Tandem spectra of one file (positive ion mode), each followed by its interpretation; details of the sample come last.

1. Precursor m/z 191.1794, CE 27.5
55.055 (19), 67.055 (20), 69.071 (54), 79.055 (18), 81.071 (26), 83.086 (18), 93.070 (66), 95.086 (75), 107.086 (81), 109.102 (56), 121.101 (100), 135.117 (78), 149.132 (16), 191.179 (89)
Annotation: Composition C14H23+; not identified further.
Assigned peaks: 55.055 = C4H7+; 67.055 = C5H7+; 69.071 = C5H9+; 79.055 = C6H7+; 81.071 = C6H9+; 83.086 = C6H11+; 93.070 = C7H9+ (loss of C7H14); 95.086 = C7H11+ (loss of C7H12); 107.086 = C8H11+ (loss of C6H12); 109.102 = C8H13+ (loss of C6H10); 121.101 = C9H13+ (loss of C5H10); 135.117 = C10H15+ (loss of C4H8); 149.132 = C11H17+ (loss of C3H6); 191.179 = precursor

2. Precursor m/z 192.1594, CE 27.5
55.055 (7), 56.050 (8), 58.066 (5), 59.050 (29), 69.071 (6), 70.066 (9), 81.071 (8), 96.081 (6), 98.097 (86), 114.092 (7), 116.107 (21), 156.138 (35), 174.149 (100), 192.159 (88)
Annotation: Neutral formula C9H21NO3 ([M+H]+); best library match Triisopropanolamine, SMILES CC(O)CN(CC(C)O)CC(C)O.
Assigned peaks: 55.055 = C4H7+; 56.050 = C3H6N+; 58.066 = C3H8N+; 59.050 = C3H7O+; 69.071 = C5H9+; 70.066 = C4H8N+; 81.071 = C6H9+; 96.081 = C6H10N+ (loss of C3H12O3); 98.097 = C6H12N+ (loss of C3H10O3); 114.092 = C6H12NO+ (loss of C3H10O2); 116.107 = C6H14NO+ (loss of C3H8O2); 156.138 = C9H18NO+ (loss of 2 H2O); 174.149 = C9H20NO2+ (loss of H2O); 192.159 = precursor

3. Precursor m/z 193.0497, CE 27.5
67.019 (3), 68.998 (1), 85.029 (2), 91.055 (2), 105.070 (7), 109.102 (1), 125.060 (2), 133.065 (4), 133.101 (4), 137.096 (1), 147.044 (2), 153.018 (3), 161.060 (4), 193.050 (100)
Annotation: Ion C10H9O4+, likely [M+H]+ of C10H8O4; structure open.
Assigned peaks: 67.019 = C4H3O+; 68.998 = C3HO2+; 85.029 = C4H5O2+; 91.055 = C7H7+; 105.070 = C8H9+ (loss of C2O4); 147.044 = C9H7O2+ (loss of CH2O2); 153.018 = C7H5O4+ (loss of C3H4); 193.050 = precursor
Chance of each structure for C10H8O4 [M+H]+: Noreugenin, Cc1cc(=O)c2c(O)cc(O)cc2o1 (36%); not listed (64%)

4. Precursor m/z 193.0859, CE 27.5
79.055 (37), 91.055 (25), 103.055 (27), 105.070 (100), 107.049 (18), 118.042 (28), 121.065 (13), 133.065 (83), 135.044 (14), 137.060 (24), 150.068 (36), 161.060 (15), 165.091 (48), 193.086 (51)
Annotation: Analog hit: 1-acetyl-2,4-dimethoxybenzene | COc1ccc(C(C)=O)c(OC)c1 | [M+H-H2O]+ | delta +30.0106 | +CH2O. (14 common, 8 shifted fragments) That gives C11H13O3+. The link is tentative.
Assigned peaks: 79.055 = C6H7+; 91.055 = C7H7+; 103.055 = C8H7+ (loss of C3H6O3); 105.070 = C8H9+ (loss of C3H4O3); 107.049 = C7H7O+ (loss of C4H6O2); 118.042 = C8H6O+•; 121.065 = C8H9O+ (loss of C3H4O2); 133.065 = C9H9O+ (loss of C2H4O2); 137.060 = C8H9O2+ (loss of C3H4O); 150.068 = C9H10O2+•; 161.060 = C10H9O2+ (loss of CH4O); 165.091 = C10H13O2+ (loss of CO); 193.086 = precursor

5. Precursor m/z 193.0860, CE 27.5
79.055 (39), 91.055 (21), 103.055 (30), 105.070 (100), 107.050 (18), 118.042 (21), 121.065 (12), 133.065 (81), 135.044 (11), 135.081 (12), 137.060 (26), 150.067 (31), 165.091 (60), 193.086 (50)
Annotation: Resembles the [M+H-H2O]+ spectrum of 1-acetyl-2,4-dimethoxybenzene (COc1ccc(C(C)=O)c(OC)c1, m/z 163.0754); the precursor differs by +CH2O. 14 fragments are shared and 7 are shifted. Ion formula C11H13O3+. The formula is firmer than the structure.
Assigned peaks: 79.055 = C6H7+; 91.055 = C7H7+; 103.055 = C8H7+ (loss of C3H6O3); 105.070 = C8H9+ (loss of C3H4O3); 107.050 = C7H7O+ (loss of C4H6O2); 118.042 = C8H6O+•; 121.065 = C8H9O+ (loss of C3H4O2); 133.065 = C9H9O+ (loss of C2H4O2); 135.081 = C9H11O+ (loss of C2H2O2); 137.060 = C8H9O2+ (loss of C3H4O); 150.067 = C9H10O2+•; 165.091 = C10H13O2+ (loss of CO); 193.086 = precursor

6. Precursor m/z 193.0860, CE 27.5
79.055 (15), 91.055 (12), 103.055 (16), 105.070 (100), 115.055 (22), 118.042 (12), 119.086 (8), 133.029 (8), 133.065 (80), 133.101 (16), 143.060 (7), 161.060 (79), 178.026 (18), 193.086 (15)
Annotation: Composition C11H13O3+; not identified further.
Assigned peaks: 79.055 = C6H7+; 91.055 = C7H7+; 103.055 = C8H7+ (loss of C3H6O3); 105.070 = C8H9+ (loss of C3H4O3); 115.055 = C9H7+ (loss of C2H6O3); 118.042 = C8H6O+•; 119.086 = C9H11+ (loss of C2H2O3); 133.029 = C8H5O2+ (loss of C3H8O); 133.065 = C9H9O+ (loss of C2H4O2); 161.060 = C10H9O2+ (loss of CH4O); 193.086 = precursor

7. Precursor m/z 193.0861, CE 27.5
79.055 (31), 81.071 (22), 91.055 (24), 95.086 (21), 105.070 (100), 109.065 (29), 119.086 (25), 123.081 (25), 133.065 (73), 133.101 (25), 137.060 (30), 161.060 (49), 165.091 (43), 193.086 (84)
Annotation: Composition C11H13O3+; not identified further.
Assigned peaks: 79.055 = C6H7+; 81.071 = C6H9+; 91.055 = C7H7+; 95.086 = C7H11+ (loss of C4H2O3); 105.070 = C8H9+ (loss of C3H4O3); 109.065 = C7H9O+ (loss of C4H4O2); 119.086 = C9H11+ (loss of C2H2O3); 123.081 = C8H11O+ (loss of C3H2O2); 133.065 = C9H9O+ (loss of C2H4O2); 137.060 = C8H9O2+ (loss of C3H4O); 161.060 = C10H9O2+ (loss of CH4O); 165.091 = C10H13O2+ (loss of CO); 193.086 = precursor

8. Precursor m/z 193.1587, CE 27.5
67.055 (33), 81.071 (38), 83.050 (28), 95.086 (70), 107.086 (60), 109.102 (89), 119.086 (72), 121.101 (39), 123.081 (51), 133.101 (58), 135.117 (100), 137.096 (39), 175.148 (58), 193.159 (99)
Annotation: Composition C13H21O+; not identified further.
Assigned peaks: 67.055 = C5H7+; 81.071 = C6H9+; 83.050 = C5H7O+; 95.086 = C7H11+ (loss of C6H10O); 107.086 = C8H11+ (loss of C5H10O); 109.102 = C8H13+ (loss of C5H8O); 119.086 = C9H11+ (loss of C4H10O); 121.101 = C9H13+ (loss of C4H8O); 123.081 = C8H11O+ (loss of C5H10); 133.101 = C10H13+ (loss of C3H8O); 135.117 = C10H15+ (loss of C3H6O); 137.096 = C9H13O+ (loss of C4H8); 175.148 = C13H19+ (loss of H2O); 193.159 = precursor
Chance of each structure for C13H20O [M+H]+: Ionone, CC(=O)C=CC1C(C)=CCCC1(C)C (12%); not listed (88%)

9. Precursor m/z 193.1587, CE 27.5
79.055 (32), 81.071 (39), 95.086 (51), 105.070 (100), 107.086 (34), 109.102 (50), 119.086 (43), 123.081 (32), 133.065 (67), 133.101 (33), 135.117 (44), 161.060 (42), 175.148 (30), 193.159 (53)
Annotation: Composition C13H21O+; not identified further.
Assigned peaks: 79.055 = C6H7+; 81.071 = C6H9+; 95.086 = C7H11+ (loss of C6H10O); 105.070 = C8H9+ (loss of C5H12O); 107.086 = C8H11+ (loss of C5H10O); 109.102 = C8H13+ (loss of C5H8O); 119.086 = C9H11+ (loss of C4H10O); 123.081 = C8H11O+ (loss of C5H10); 133.101 = C10H13+ (loss of C3H8O); 135.117 = C10H15+ (loss of C3H6O); 175.148 = C13H19+ (loss of H2O); 193.159 = precursor
Chance of each structure for C13H20O [M+H]+: pseudoionone, CC(=O)C=CC=C(C)CCC=C(C)C (7%); Ionone, CC(=O)C=CC1C(C)=CCCC1(C)C (4%); not listed (89%)

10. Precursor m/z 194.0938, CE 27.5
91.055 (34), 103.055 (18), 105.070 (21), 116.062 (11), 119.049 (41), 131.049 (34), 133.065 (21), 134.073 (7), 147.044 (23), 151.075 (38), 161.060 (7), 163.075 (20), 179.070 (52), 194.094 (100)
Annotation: The ion is best explained as C11H14O3+.
Assigned peaks: 91.055 = C7H7+; 103.055 = C8H7+ (loss of C3H7O3); 105.070 = C8H9+ (loss of C3H5O3); 116.062 = C9H8+•; 119.049 = C8H7O+ (loss of C3H7O2); 131.049 = C9H7O+ (loss of C2H7O2); 133.065 = C9H9O+ (loss of C2H5O2); 134.073 = C9H10O+•; 147.044 = C9H7O2+ (loss of C2H7O); 151.075 = C9H11O2+ (loss of C2H3O); 161.060 = C10H9O2+ (loss of CH5O); 163.075 = C10H11O2+ (loss of CH3O); 179.070 = C10H11O3+ (loss of CH3); 194.094 = precursor

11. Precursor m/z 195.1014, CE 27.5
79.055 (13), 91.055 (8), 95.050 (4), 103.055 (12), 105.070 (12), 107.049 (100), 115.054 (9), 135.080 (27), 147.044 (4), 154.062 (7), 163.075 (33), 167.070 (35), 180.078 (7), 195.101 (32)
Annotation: Composition C11H15O3+; not identified further.
Assigned peaks: 79.055 = C6H7+; 91.055 = C7H7+; 95.050 = C6H7O+; 103.055 = C8H7+ (loss of C3H8O3); 105.070 = C8H9+ (loss of C3H6O3); 107.049 = C7H7O+ (loss of C4H8O2); 115.054 = C9H7+ (loss of C2H8O3); 135.080 = C9H11O+ (loss of C2H4O2); 163.075 = C10H11O2+ (loss of CH4O); 167.070 = C9H11O3+ (loss of C2H4); 195.101 = precursor
Chance of each structure for C11H14O3 [M+H]+: 2,6-Dimethoxy-4-(1-propenyl)phenol, CC=Cc1cc(OC)c(O)c(OC)c1 (15%); not listed (85%)

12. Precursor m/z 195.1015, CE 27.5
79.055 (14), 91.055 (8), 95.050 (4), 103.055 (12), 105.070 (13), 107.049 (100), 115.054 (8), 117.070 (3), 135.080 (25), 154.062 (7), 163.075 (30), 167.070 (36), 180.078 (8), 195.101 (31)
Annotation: Composition C11H15O3+; not identified further.
Assigned peaks: 79.055 = C6H7+; 91.055 = C7H7+; 95.050 = C6H7O+; 103.055 = C8H7+ (loss of C3H8O3); 105.070 = C8H9+ (loss of C3H6O3); 107.049 = C7H7O+ (loss of C4H8O2); 115.054 = C9H7+ (loss of C2H8O3); 135.080 = C9H11O+ (loss of C2H4O2); 163.075 = C10H11O2+ (loss of CH4O); 167.070 = C9H11O3+ (loss of C2H4); 195.101 = precursor
Chance of each structure for C11H14O3 [M+H]+: 2,6-Dimethoxy-4-(1-propenyl)phenol, CC=Cc1cc(OC)c(O)c(OC)c1 (15%); not listed (85%)

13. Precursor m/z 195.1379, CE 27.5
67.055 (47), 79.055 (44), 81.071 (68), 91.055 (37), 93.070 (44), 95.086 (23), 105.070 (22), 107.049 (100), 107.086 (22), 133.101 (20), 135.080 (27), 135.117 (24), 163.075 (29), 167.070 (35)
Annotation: Composition C12H19O2+; not identified further.
Assigned peaks: 67.055 = C5H7+; 79.055 = C6H7+; 81.071 = C6H9+; 91.055 = C7H7+; 93.070 = C7H9+; 95.086 = C7H11+; 105.070 = C8H9+ (loss of C4H10O2); 107.049 = C7H7O+ (loss of C5H12O); 107.086 = C8H11+ (loss of C4H8O2); 133.101 = C10H13+ (loss of C2H6O2); 135.080 = C9H11O+ (loss of C3H8O); 135.117 = C10H15+ (loss of C2H4O2)

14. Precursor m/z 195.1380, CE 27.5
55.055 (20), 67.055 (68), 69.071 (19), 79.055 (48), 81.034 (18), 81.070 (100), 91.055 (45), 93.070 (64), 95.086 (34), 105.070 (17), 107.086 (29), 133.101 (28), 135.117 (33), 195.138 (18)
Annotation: Composition C12H19O2+; not identified further.
Assigned peaks: 55.055 = C4H7+; 67.055 = C5H7+; 69.071 = C5H9+; 79.055 = C6H7+; 81.034 = C5H5O+; 81.070 = C6H9+; 91.055 = C7H7+; 93.070 = C7H9+; 95.086 = C7H11+; 105.070 = C8H9+ (loss of C4H10O2); 107.086 = C8H11+ (loss of C4H8O2); 133.101 = C10H13+ (loss of C2H6O2); 135.117 = C10H15+ (loss of C2H4O2); 195.138 = precursor

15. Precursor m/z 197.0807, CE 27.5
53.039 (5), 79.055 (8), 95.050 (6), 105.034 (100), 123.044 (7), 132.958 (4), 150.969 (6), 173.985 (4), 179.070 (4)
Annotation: Ion C10H13O4+, likely [M+H]+ of C10H12O4; structure open.
Assigned peaks: 53.039 = C4H5+; 79.055 = C6H7+; 95.050 = C6H7O+; 105.034 = C7H5O+ (loss of C3H8O3); 123.044 = C7H7O2+ (loss of C3H6O2); 179.070 = C10H11O3+ (loss of H2O)
Chance of each structure for C10H12O4 [M+H]+: 2,3-dihydroxypropyl benzoate, O=C(OCC(O)CO)c1ccccc1 (22%); not listed (78%)

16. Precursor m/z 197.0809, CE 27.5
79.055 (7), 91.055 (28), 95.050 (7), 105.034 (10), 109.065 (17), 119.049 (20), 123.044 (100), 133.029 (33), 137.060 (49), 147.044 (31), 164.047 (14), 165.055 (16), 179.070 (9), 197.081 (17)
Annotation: Composition C10H13O4+; not identified further.
Assigned peaks: 79.055 = C6H7+; 91.055 = C7H7+; 95.050 = C6H7O+; 105.034 = C7H5O+ (loss of C3H8O3); 109.065 = C7H9O+ (loss of C3H4O3); 119.049 = C8H7O+ (loss of C2H6O3); 123.044 = C7H7O2+ (loss of C3H6O2); 133.029 = C8H5O2+ (loss of C2H8O2); 137.060 = C8H9O2+ (loss of C2H4O2); 147.044 = C9H7O2+ (loss of CH6O2); 164.047 = C9H8O3+•; 165.055 = C9H9O3+ (loss of CH4O); 179.070 = C10H11O3+ (loss of H2O); 197.081 = precursor
Chance of each structure for C10H12O4 [M+H]+: 4-[(E)-2-hydroxyethenyl]-2,6-dimethoxyphenol, COc1cc(C=CO)cc(OC)c1O (22%); COC=Cc1cc(O)c(O)c(OC)c1 (in silico) (3%); not listed (75%)

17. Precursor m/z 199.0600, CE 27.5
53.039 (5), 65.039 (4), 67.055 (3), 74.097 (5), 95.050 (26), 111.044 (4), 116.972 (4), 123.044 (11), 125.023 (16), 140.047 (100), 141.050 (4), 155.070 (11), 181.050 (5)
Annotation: Level 2: Syringic acid | C9H10O5 | [M+H]+ | COc1cc(C(=O)O)cc(OC)c1O.
Assigned peaks: 53.039 = C4H5+; 65.039 = C5H5+; 67.055 = C5H7+; 95.050 = C6H7O+; 111.044 = C6H7O2+ (loss of C3H4O3); 123.044 = C7H7O2+ (loss of C2H4O3); 125.023 = C6H5O3+ (loss of C3H6O2); 140.047 = C7H8O3+•; 155.070 = C8H11O3+ (loss of CO2); 181.050 = C9H9O4+ (loss of H2O)

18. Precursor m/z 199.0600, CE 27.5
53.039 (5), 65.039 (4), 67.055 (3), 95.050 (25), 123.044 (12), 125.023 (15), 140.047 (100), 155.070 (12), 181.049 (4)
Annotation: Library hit: Syringic acid; C9H10O5; [M+H]+; COc1cc(C(=O)O)cc(OC)c1O.
Assigned peaks: 53.039 = C4H5+; 65.039 = C5H5+; 67.055 = C5H7+; 95.050 = C6H7O+; 123.044 = C7H7O2+ (loss of C2H4O3); 125.023 = C6H5O3+ (loss of C3H6O2); 140.047 = C7H8O3+•; 155.070 = C8H11O3+ (loss of CO2); 181.049 = C9H9O4+ (loss of H2O)

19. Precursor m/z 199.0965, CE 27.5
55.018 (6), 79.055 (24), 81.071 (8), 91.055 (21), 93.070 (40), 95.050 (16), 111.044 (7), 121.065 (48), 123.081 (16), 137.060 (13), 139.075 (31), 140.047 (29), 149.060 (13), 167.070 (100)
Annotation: Ion C10H15O4+, likely [M+H]+ of C10H14O4; structure open.
Assigned peaks: 55.018 = C3H3O+; 79.055 = C6H7+; 81.071 = C6H9+; 91.055 = C7H7+; 93.070 = C7H9+; 95.050 = C6H7O+; 111.044 = C6H7O2+ (loss of C4H8O2); 121.065 = C8H9O+ (loss of C2H6O3); 123.081 = C8H11O+ (loss of C2H4O3); 137.060 = C8H9O2+ (loss of C2H6O2); 139.075 = C8H11O2+ (loss of C2H4O2); 140.047 = C7H8O3+•; 149.060 = C9H9O2+ (loss of CH6O2); 167.070 = C9H11O3+ (loss of CH4O)

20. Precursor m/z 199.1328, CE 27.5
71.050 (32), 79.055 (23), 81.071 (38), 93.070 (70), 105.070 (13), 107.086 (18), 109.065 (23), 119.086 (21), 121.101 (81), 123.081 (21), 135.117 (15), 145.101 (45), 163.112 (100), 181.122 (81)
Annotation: Ion C11H19O3+, likely [M+H]+ of C11H18O3; structure open.
Assigned peaks: 71.050 = C4H7O+; 79.055 = C6H7+; 81.071 = C6H9+; 93.070 = C7H9+; 105.070 = C8H9+ (loss of C3H10O3); 107.086 = C8H11+ (loss of C3H8O3); 109.065 = C7H9O+ (loss of C4H10O2); 119.086 = C9H11+ (loss of C2H8O3); 121.101 = C9H13+ (loss of C2H6O3); 123.081 = C8H11O+ (loss of C3H8O2); 135.117 = C10H15+ (loss of CH2O2 + H2O); 145.101 = C11H13+ (loss of 3 H2O); 163.112 = C11H15O+ (loss of 2 H2O); 181.122 = C11H17O2+ (loss of H2O)

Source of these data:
Species named by the depositors: Callistemon rigidus
Acquired on: Q Exactive
Data set: Reference metabolome of Callistemon rigidus, several tissues, redundant spectra removed
